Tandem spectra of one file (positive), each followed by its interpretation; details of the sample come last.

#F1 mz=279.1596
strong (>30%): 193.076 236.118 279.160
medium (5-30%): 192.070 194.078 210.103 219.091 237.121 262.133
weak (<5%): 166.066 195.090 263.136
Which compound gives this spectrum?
[M+H]+ of DREADD agonist 21 (C17H18N4); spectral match. c1ccc2c(c1)N=C(N1CCNCC1)c1ccccc1N2 Regioisomers cannot be ruled out by MS2. RT 1.8 min.
Assigned peaks: m/z 193.076 C13H9N2+ (piece *C1=Nc2ccccc2Nc2ccccc21); m/z 195.090 C13H11N2+ (piece *C1=Nc2ccccc2Nc2ccccc21); m/z 210.103 C13H12N3+ (C4H7N lost); m/z 219.091 C15H11N2+ (C2H8N2 lost); m/z 236.118 C15H14N3+ (C2H5N lost); m/z 262.133 C17H16N3+ (NH3 lost); m/z 279.160 precursor

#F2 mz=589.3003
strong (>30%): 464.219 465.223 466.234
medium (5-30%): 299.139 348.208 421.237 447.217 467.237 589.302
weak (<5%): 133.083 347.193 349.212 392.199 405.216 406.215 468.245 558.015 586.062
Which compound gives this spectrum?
Ion C33H41N4O6+, likely [M+H]+ of C33H40N4O6; structure open. Likely class: Tetrapyrroles and derivatives. RT 4.6 min.
Ranked candidates for C33H40N4O6 [M+H]+: CC=C1C(=CC2=NC(=Cc3[nH]c(CC4NC(=O)C(CC)=C4C)c(C)c3CCC(=O)O)C(CCC(=O)O)=C2C)NC(=O)C1C (in silico) (0.12); other (0.88)
Assigned peaks: m/z 299.139 C20H17N3+•; m/z 392.199 C28H26NO+; m/z 406.215 C29H28NO+; m/z 464.219 C31H30NO3+; m/z 466.234 C31H32NO3+; m/z 589.302 precursor

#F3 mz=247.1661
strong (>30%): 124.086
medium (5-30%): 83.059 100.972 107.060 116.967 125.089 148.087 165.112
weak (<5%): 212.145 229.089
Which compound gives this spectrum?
Best ion formula, uncertain: C12H19N6+. RT 7.8 min.
Assigned peaks: m/z 107.060 C6H7N2+; m/z 124.086 C6H10N3+; m/z 148.087 C8H10N3+ (C4H9N3 lost); m/z 165.112 C8H13N4+ (C4H6N2 lost)

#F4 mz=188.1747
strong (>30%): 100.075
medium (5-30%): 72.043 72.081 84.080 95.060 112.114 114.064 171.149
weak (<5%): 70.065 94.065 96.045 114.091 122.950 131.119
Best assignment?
Level 3: C9H21N3O | [M+H]+ | N1-Acetylspermidine or isomer | CC(=O)NCCCNCCCCN. RT 0.2 min.
Assigned peaks: m/z 70.065 C4H8N+; m/z 72.043 C3H6NO+; m/z 72.081 C4H10N+; m/z 84.080 C5H10N+; m/z 100.075 C5H10NO+ (C4H12N2 lost); m/z 114.091 C6H12NO+ (C3H10N2 lost)

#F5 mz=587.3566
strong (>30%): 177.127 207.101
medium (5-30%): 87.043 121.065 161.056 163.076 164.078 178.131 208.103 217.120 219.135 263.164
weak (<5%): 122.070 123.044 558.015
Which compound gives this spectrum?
[M+H]+ of C34H50O8; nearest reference Cc1cc(CCC(=O)OCCOCCOCCOC(=O)CCc2cc(C)c(O)c(C(C)(C)C)c2)cc(C(C)(C)C)c1O, or a close isomer. RT 7.4 min.
Assigned peaks: m/z 87.043 C4H7O2+; m/z 121.065 C8H9O+; m/z 177.127 C12H17O+; m/z 207.101 C12H15O3+; m/z 263.164 C16H23O3+

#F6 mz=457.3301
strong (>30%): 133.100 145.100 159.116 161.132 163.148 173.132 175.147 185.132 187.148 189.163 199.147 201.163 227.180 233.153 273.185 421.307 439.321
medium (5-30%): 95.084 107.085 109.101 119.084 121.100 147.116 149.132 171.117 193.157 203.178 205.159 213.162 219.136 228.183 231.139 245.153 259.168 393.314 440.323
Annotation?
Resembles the [M+H]+ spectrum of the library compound (C=C(C)C1CCC2(C(=O)O)CCC3(C)C(CCC4C5(C)CCC(=O)C(C)(C)C5C(O)CC43C)C12, m/z 471.3469); the precursor differs by -CH2. Ion C29H45O4+, neutral C29H44O4. The formula is firmer than the structure. RT 5.2 min.
Assigned peaks: m/z 95.084 C7H11+; m/z 107.085 C8H11+; m/z 109.101 C8H13+; m/z 121.100 C9H13+; m/z 133.100 C10H13+; m/z 145.100 C11H13+; m/z 147.116 C11H15+; m/z 149.132 C11H17+; m/z 159.116 C12H15+; m/z 161.132 C12H17+; m/z 173.132 C13H17+; m/z 175.147 C13H19+; m/z 185.132 C14H17+; m/z 187.148 C14H19+; m/z 189.163 C14H21+; m/z 193.157 C13H21O+; m/z 199.147 C15H19+; m/z 201.163 C15H21+; m/z 203.178 C15H23+; m/z 213.162 C16H21+; m/z 393.314 C28H41O+ (CH2O2 + H2O lost); m/z 421.307 C29H41O2+ (2 H2O lost)

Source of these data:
Source: Mus musculus
Instrument: maXis
Material: cecal contents
Genotype: TH-Cre
Time: day 10 final
Treatment: control virus (no DREADD) with C21
Tags: mouse, enteric nervous system
Repository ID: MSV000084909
